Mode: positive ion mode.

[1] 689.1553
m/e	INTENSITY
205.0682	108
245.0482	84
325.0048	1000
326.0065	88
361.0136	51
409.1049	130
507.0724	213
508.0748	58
No confident match or formula. Retention time: 0.3 min.

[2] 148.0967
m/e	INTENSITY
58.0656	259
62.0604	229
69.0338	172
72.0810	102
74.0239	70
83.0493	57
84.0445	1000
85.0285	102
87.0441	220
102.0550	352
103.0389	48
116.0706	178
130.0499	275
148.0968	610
Composition C6H14NO3+; not identified further. Retention time: 0.4 min.
Fragment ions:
- 148.0968: precursor
- 116.0706: C5H10NO2+ (loss of CH4O)
- 103.0389: C4H7O3+ (loss of C2H7N)
- 102.0550: C4H8NO2+ (loss of C2H6O)
- 87.0441: C4H7O2+ (loss of C2H7NO)
- 85.0285: C4H5O2+ (loss of C2H9NO)
- 84.0445: C4H6NO+ (loss of C2H8O2)
- 83.0493: C5H7O+ (loss of CH7NO2)
- 74.0239: C2H4NO2+ (loss of C4H10O)
- 72.0810: C4H10N+ (loss of C2H4O3)
- 69.0338: C4H5O+ (loss of C2H9NO2)
- 62.0604: C2H8NO+ (loss of C4H6O2)
- 58.0656: C3H8N+ (loss of C3H6O3)

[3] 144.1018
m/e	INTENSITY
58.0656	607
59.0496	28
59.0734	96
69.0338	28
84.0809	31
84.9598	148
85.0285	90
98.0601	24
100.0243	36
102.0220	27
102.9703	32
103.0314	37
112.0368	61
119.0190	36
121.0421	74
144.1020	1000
Composition C7H14NO2+; not identified further. Retention time: 0.4 min.
Fragment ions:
- 144.1020: precursor
- 98.0601: C5H8NO+ (loss of C2H6O)
- 85.0285: C4H5O2+ (loss of C3H9N)
- 84.0809: C5H10N+ (loss of C2H4O2)
- 69.0338: C4H5O+ (loss of C3H9NO)
- 59.0496: C3H7O+ (loss of C4H7NO)
- 58.0656: C3H8N+ (loss of C4H6O2)

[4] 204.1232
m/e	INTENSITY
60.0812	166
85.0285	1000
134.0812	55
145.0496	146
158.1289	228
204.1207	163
[M]+, C9H18NO4, CC(=O)OC(CC(=O)O)C[N+](C)(C)C, Acetylcarnitine [level 2]. Retention time: 0.4 min.
Fragment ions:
- 204.1207: precursor
- 145.0496: C6H9O4+ from *CC(CC(=O)O)OC(C)=O
- 85.0285: C4H5O2+ acylcarnitine marker
- 60.0812: C3H10N+ protonated trimethylamine

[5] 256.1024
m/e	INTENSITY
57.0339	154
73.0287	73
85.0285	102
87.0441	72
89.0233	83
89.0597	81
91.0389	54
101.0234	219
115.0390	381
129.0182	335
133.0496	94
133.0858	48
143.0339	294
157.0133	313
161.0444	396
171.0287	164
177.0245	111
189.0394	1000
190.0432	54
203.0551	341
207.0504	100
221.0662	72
Ion C8H18NO8+, likely [M+NH4]+ of C8H14O8; structure open. Retention time: 0.4 min.
Fragment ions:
- 221.0662: C8H13O7+ (loss of H2O + NH3)
- 207.0504: C7H11O7+ (loss of CH7NO)
- 203.0551: C8H11O6+ (loss of 2 H2O + NH3)
- 189.0394: C7H9O6+ (loss of CH9NO2)
- 171.0287: C7H7O5+ (loss of CH11NO3)
- 161.0444: C6H9O5+ (loss of C2H9NO3)
- 157.0133: C6H5O5+ (loss of C2H13NO3)
- 143.0339: C6H7O4+
- 133.0858: C6H13O3+
- 133.0496: C5H9O4+
- 129.0182: C5H5O4+
- 115.0390: C5H7O3+
- 101.0234: C4H5O3+
- 91.0389: C3H7O3+
- 89.0597: C4H9O2+
- 89.0233: C3H5O3+
- 87.0441: C4H7O2+
- 85.0285: C4H5O2+
- 73.0287: C3H5O2+
- 57.0339: C3H5O+

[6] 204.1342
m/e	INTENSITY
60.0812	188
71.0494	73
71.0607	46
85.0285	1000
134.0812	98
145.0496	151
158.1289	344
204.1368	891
Unknown. Retention time: 0.4 min.

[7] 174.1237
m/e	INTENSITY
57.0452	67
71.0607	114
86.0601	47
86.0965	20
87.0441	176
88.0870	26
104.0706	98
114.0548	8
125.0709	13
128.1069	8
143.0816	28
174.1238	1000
Ion C7H16N3O2+, likely [M+H]+ of C7H15N3O2; structure open. Retention time: 0.4 min.
Candidates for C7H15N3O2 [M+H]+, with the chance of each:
- CN=C(NC)NCCCC(=O)O (in silico) 0.21
- something else 0.79
Fragment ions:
- 174.1238: precursor
- 143.0816: C6H11N2O2+ (loss of CH5N)
- 125.0709: C6H9N2O+ (loss of CH7NO)
- 114.0548: C5H8NO2+ (loss of C2H8N2)
- 104.0706: C4H10NO2+ (loss of C3H6N2)
- 88.0870: C3H10N3+ (loss of C4H6O2)
- 87.0441: C4H7O2+ (loss of C3H9N3)
- 86.0965: C5H12N+ (loss of C2H4N2O2)
- 86.0601: C4H8NO+ (loss of C3H8N2O)
- 71.0607: C3H7N2+
- 57.0452: C2H5N2+

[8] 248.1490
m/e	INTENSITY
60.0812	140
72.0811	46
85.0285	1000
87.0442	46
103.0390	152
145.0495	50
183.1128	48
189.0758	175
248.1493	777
CAR 4:0;O, C11H21NO5, [M+H]+ (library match). Only the carbons, unsaturation and extra oxygens of the chain are known. Retention time: 0.4 min.
Fragment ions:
- 248.1493: precursor
- 189.0758: C8H13O5+ (loss of C3H9N)
- 103.0390: C4H7O3+
- 85.0285: C4H5O2+
- 60.0812: C3H10N+

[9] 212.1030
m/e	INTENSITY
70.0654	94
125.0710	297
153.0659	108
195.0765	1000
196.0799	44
Ion C9H14N3O3+, likely [M+H]+ of C9H13N3O3; structure open. Likely class: Carboxylic acids and derivatives. Retention time: 0.4 min.
Candidates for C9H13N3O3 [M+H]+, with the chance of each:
- NC(=O)CC1NC(=O)C2CCCN2C1=O (in silico) 0.21
- something else 0.79
Fragment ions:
- 195.0765: C9H11N2O3+ (loss of NH3)
- 153.0659: C7H9N2O2+ (loss of C2H5NO)
- 125.0710: C6H9N2O+ (loss of C3H5NO2)
- 70.0654: C4H8N+

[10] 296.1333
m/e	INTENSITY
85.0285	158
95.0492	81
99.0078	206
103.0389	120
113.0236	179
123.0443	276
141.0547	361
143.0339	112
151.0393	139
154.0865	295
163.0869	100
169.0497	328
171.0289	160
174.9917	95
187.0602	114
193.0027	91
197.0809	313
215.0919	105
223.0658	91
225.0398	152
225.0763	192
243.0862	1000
Composition C11H22NO8+; not identified further. Retention time: 0.4 min.
Fragment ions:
- 243.0862: C11H15O6+ (loss of 2 H2O + NH3)
- 225.0763: C11H13O5+ (loss of H9NO3)
- 215.0919: C10H15O5+ (loss of CH7NO3)
- 197.0809: C10H13O4+ (loss of CH9NO4)
- 187.0602: C8H11O5+
- 169.0497: C8H9O4+
- 154.0865: C8H12NO2+
- 151.0393: C8H7O3+
- 143.0339: C6H7O4+
- 141.0547: C7H9O3+
- 123.0443: C7H7O2+
- 113.0236: C5H5O3+
- 103.0389: C4H7O3+
- 99.0078: C4H3O3+
- 95.0492: C6H7O+
- 85.0285: C4H5O2+

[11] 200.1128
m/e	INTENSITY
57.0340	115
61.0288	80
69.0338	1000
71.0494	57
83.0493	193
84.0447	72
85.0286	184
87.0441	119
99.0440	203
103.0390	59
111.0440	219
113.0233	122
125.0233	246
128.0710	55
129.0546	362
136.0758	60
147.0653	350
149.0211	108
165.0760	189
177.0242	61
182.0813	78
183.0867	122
Composition C6H18NO6+; not identified further. Retention time: 0.4 min.
Fragment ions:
- 183.0867: C6H15O6+ (loss of NH3)
- 165.0760: C6H13O5+ (loss of H2O + NH3)
- 147.0653: C6H11O4+ (loss of 2 H2O + NH3)
- 129.0546: C6H9O3+ (loss of H9NO3)
- 111.0440: C6H7O2+ (loss of H11NO4)
- 103.0390: C4H7O3+ (loss of C2H11NO3)
- 99.0440: C5H7O2+
- 87.0441: C4H7O2+
- 85.0286: C4H5O2+
- 83.0493: C5H7O+
- 71.0494: C4H7O+
- 69.0338: C4H5O+
- 61.0288: C2H5O2+
- 57.0340: C3H5O+

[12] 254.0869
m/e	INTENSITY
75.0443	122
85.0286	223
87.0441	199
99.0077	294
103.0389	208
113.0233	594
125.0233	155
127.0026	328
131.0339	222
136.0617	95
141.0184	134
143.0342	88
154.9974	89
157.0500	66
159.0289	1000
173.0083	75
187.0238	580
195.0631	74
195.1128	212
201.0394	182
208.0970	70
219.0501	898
Composition C8H16NO8+; not identified further. Retention time: 0.4 min.
Fragment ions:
- 219.0501: C8H11O7+ (loss of H2O + NH3)
- 201.0394: C8H9O6+ (loss of 2 H2O + NH3)
- 187.0238: C7H7O6+ (loss of CH9NO2)
- 173.0083: C6H5O6+ (loss of C2H11NO2)
- 159.0289: C6H7O5+ (loss of C2H9NO3)
- 157.0500: C7H9O4+ (loss of CH7NO4)
- 143.0342: C6H7O4+
- 141.0184: C6H5O4+
- 131.0339: C5H7O4+
- 127.0026: C5H3O4+
- 125.0233: C6H5O3+
- 113.0233: C5H5O3+
- 103.0389: C4H7O3+
- 99.0077: C4H3O3+
- 87.0441: C4H7O2+
- 85.0286: C4H5O2+
- 75.0443: C3H7O2+

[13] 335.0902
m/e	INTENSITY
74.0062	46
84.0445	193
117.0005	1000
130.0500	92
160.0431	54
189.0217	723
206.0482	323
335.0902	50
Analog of Glutamyl-S-allylcysteine (C=CCSCC(NC(=O)CCC(N)C(=O)O)C(=O)O); mass difference +43.9898, +CO2. Ion C12H19N2O7S+, neutral C12H18N2O7S. Most simply a carboxyl group added, position undetermined. The link is tentative. Retention time: 0.5 min.
Fragment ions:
- 335.0902: precursor
- 206.0482: C7H12NO4S+
- 189.0217: C7H9O4S+
- 160.0431: C6H10NO2S+
- 130.0500: C5H8NO3+
- 117.0005: C4H5O2S+
- 84.0445: C4H6NO+
- 74.0062: C2H4NS+

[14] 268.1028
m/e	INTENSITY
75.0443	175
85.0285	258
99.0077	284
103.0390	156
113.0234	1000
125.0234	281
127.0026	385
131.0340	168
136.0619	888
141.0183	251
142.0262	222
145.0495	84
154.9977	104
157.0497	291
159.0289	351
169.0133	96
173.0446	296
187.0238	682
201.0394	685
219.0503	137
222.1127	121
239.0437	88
Ion C9H18NO8+, likely [M+NH4]+ of C9H14O8; structure open. Retention time: 0.6 min.
Fragment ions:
- 219.0503: C8H11O7+ (loss of CH7NO)
- 201.0394: C8H9O6+ (loss of CH9NO2)
- 187.0238: C7H7O6+ (loss of C2H11NO2)
- 173.0446: C7H9O5+ (loss of C2H9NO3)
- 169.0133: C7H5O5+ (loss of C2H13NO3)
- 159.0289: C6H7O5+
- 157.0497: C7H9O4+
- 145.0495: C6H9O4+
- 142.0262: C6H6O4+•
- 141.0183: C6H5O4+
- 131.0340: C5H7O4+
- 127.0026: C5H3O4+
- 125.0234: C6H5O3+
- 113.0234: C5H5O3+
- 103.0390: C4H7O3+
- 99.0077: C4H3O3+
- 85.0285: C4H5O2+
- 75.0443: C3H7O2+

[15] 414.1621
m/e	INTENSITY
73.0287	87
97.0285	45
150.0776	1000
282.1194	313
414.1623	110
Ion C16H24N5O8+, likely [M+H]+ of C16H23N5O8; structure open. Retention time: 0.6 min.
Candidates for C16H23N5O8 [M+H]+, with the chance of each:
- CNc1ncnc2c1ncn2C1OC(COC2OC(CO)C(O)C2O)C(O)C1O 0.19
- CNc1ncnc2c1ncn2C1OC(COC2OCC(O)C(O)C2O)C(O)C1O (in silico) 0.12
- something else 0.69
Fragment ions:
- 414.1623: precursor
- 282.1194: C11H16N5O4+
- 150.0776: C6H8N5+
- 97.0285: C5H5O2+
- 73.0287: C3H5O2+

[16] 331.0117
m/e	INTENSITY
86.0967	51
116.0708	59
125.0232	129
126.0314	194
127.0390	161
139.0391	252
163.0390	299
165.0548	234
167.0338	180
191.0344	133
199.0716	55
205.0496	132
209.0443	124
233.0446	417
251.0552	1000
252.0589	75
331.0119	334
Ion C12H11O9S+, likely [M+H]+ of C12H10O9S; structure open. Retention time: 0.6 min.
Candidates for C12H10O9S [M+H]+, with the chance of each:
- O=S(=O)(O)Oc1cc(O)c(-c2c(O)cc(O)cc2O)c(O)c1 0.41
- O=S(=O)(O)Oc1cc(O)cc(O)c1-c1c(O)cc(O)cc1O (in silico) 0.08
- something else 0.51
Fragment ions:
- 331.0119: precursor
- 251.0552: C12H11O6+ (loss of SO3)
- 233.0446: C12H9O5+ (loss of H2O4S)
- 209.0443: C10H9O5+
- 205.0496: C11H9O4+
- 191.0344: C10H7O4+
- 167.0338: C8H7O4+
- 165.0548: C9H9O3+
- 163.0390: C9H7O3+
- 139.0391: C7H7O3+
- 127.0390: C6H7O3+
- 126.0314: C6H6O3+•
- 125.0232: C6H5O3+

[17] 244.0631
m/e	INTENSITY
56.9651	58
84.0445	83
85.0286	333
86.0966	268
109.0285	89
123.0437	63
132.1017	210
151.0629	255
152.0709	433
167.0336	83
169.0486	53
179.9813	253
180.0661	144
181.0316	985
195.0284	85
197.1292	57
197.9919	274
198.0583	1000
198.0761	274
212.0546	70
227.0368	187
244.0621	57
Ion C10H14NO4S+, likely [M+H]+ of C10H13NO4S; structure open. Retention time: 0.6 min.
Fragment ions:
- 244.0621: precursor
- 227.0368: C10H11O4S+ (loss of NH3)
- 198.0761: C9H12NO4+ (loss of CH2S)
- 198.0583: C9H12NO2S+ (loss of CH2O2)
- 181.0316: C9H9O2S+ (loss of CH5NO2)
- 180.0661: C9H10NO3+ (loss of CH4OS)
- 169.0486: C8H9O4+ (loss of C2H5NS)
- 167.0336: C8H7O4+ (loss of C2H7NS)
- 152.0709: C8H10NO2+ (loss of C2H4O2S)
- 151.0629: C8H9NO2+•
- 123.0437: C7H7O2+
- 109.0285: C6H5O2+
- 85.0286: C4H5O2+
- 84.0445: C4H6NO+

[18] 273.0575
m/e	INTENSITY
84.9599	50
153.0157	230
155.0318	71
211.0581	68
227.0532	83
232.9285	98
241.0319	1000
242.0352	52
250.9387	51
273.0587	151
Ion C9H14NaO8+, likely [M+Na]+ of C9H14O8; structure open. Retention time: 0.7 min.
Fragment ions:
- 273.0587: precursor
- 241.0319: C8H10NaO7+ (loss of CH4O)
- 227.0532: C8H12NaO6+ (loss of CH2O2)
- 211.0581: C8H12NaO5+ (loss of CH2O3)
- 155.0318: C5H8NaO4+
- 153.0157: C5H6NaO4+

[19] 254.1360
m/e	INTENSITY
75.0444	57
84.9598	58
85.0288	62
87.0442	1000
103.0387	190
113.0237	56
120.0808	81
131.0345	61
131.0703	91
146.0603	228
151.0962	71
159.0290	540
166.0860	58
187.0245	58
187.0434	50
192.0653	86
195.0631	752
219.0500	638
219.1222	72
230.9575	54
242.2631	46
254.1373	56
Composition C11H21NNaO4+; not identified further. This ion alone may not settle the call. Retention time: 0.7 min.
Fragment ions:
- 254.1373: precursor
- 195.0631: C8H12NaO4+ (loss of C3H9N)
- 166.0860: C9H12NO2+ (loss of C2H9NaO2)
- 151.0962: C6H15O4+
- 131.0703: C6H11O3+
- 131.0345: C5H7O4+
- 120.0808: C8H10N+
- 113.0237: C5H5O3+
- 103.0387: C4H7O3+
- 87.0442: C4H7O2+
- 85.0288: C4H5O2+
- 75.0444: C3H7O2+

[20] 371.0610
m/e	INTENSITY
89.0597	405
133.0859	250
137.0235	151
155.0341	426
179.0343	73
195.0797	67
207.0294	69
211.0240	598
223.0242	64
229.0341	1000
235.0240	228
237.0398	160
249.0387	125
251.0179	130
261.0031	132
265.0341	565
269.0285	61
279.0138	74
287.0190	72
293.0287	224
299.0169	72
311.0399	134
Ion C15H15O11+, likely [M+H]+ of C15H14O11; structure open. Retention time: 0.7 min.
Fragment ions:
- 311.0399: C13H11O9+ (loss of C2H4O2)
- 293.0287: C13H9O8+ (loss of C2H6O3)
- 279.0138: C12H7O8+ (loss of C3H8O3)
- 269.0285: C11H9O8+
- 265.0341: C12H9O7+
- 251.0179: C11H7O7+
- 249.0387: C12H9O6+
- 237.0398: C11H9O6+
- 235.0240: C11H7O6+
- 229.0341: C9H9O7+
- 223.0242: C10H7O6+
- 211.0240: C9H7O6+
- 207.0294: C10H7O5+
- 179.0343: C9H7O4+
- 155.0341: C7H7O4+
- 137.0235: C7H5O3+
- 89.0597: C4H9O2+

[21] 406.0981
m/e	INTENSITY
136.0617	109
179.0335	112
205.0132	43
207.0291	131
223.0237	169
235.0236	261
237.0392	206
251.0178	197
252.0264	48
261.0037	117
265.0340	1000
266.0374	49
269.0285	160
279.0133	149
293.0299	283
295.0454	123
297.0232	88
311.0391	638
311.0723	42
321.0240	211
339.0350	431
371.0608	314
Ion C15H20NO12+, likely [M+NH4]+ of C15H16O12; structure open. Retention time: 0.8 min.
Fragment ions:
- 371.0608: C15H15O11+ (loss of H2O + NH3)
- 339.0350: C14H11O10+ (loss of CH9NO2)
- 321.0240: C14H9O9+ (loss of CH11NO3)
- 311.0391: C13H11O9+ (loss of C2H9NO3)
- 297.0232: C12H9O9+
- 295.0454: C13H11O8+
- 293.0299: C13H9O8+
- 279.0133: C12H7O8+
- 269.0285: C11H9O8+
- 265.0340: C12H9O7+
- 237.0392: C11H9O6+
- 223.0237: C10H7O6+
- 207.0291: C10H7O5+
- 179.0335: C9H7O4+

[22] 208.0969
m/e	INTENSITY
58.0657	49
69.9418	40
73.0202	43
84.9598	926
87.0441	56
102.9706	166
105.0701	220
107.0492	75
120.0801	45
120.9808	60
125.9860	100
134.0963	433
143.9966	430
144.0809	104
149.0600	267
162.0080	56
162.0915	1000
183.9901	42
Ion C11H14NO3+, likely [M+H]+ of C11H13NO3; structure open. Retention time: 0.8 min.
Fragment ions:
- 162.0915: C10H12NO+ (loss of CH2O2)
- 149.0600: C9H9O2+ (loss of C2H5NO)
- 144.0809: C10H10N+ (loss of CH2O2 + H2O)
- 134.0963: C9H12N+ (loss of C2H2O3)
- 120.0801: C8H10N+ (loss of C3H4O3)
- 107.0492: C7H7O+
- 105.0701: C8H9+
- 87.0441: C4H7O2+
- 58.0657: C3H8N+

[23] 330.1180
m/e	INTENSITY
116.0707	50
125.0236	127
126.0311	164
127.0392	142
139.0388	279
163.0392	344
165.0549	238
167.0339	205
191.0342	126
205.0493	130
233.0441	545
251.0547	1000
Formula only (level 4): ion C14H20NO8+; adduct uncertain. Retention time: 0.8 min.
Fragment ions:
- 251.0547: C12H11O6+ (loss of C2H9NO2)
- 233.0441: C12H9O5+ (loss of C2H11NO3)
- 205.0493: C11H9O4+
- 167.0339: C8H7O4+
- 165.0549: C9H9O3+
- 163.0392: C9H7O3+
- 139.0388: C7H7O3+
- 127.0392: C6H7O3+
- 126.0311: C6H6O3+•
- 125.0236: C6H5O3+
- 116.0707: C5H10NO2+

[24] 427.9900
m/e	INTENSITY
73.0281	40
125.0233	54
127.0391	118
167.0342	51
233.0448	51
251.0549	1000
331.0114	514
Not annotated. Retention time: 0.8 min.

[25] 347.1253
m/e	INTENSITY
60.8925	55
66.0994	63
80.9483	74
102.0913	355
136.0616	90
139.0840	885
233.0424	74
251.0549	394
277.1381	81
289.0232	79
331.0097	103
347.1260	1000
Unknown. Retention time: 1.1 min.

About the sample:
Source given for the study: environmental samples
Acquired on: Q Exactive
Preparation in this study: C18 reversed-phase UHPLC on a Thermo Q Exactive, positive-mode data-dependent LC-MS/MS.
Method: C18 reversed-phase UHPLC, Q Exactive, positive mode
Data set: EMP 500 Metabolomics
Keywords: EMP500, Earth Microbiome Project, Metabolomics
